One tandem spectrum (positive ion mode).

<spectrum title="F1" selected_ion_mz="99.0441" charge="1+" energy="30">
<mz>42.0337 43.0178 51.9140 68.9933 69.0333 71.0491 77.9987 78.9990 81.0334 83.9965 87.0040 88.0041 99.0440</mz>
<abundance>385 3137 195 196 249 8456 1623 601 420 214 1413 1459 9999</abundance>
<ion>"" "C2H3O+ (C3H4O lost)" "" "" "" "C4H7O+ (CO lost)" "" "" "C5H5O+ (H2O lost)" "" "" "" "precursor"</ion>
</spectrum>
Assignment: Ion formula C5H7O2+; adduct and structure open. Estimated probability 0.97. RT = 1.7 min

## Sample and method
Organism or sample type: Lacticaseibacillus casei
Instrument: Thermo Orbitrap Exploris 120
Sample: method: positive ion mode, reversed phase; medium: MRS; dose: 1.5 mM; time: 2 hours; material: bacterial cells; genotype: evolved strain; treatment: hydrogen peroxide oxidative stress
Data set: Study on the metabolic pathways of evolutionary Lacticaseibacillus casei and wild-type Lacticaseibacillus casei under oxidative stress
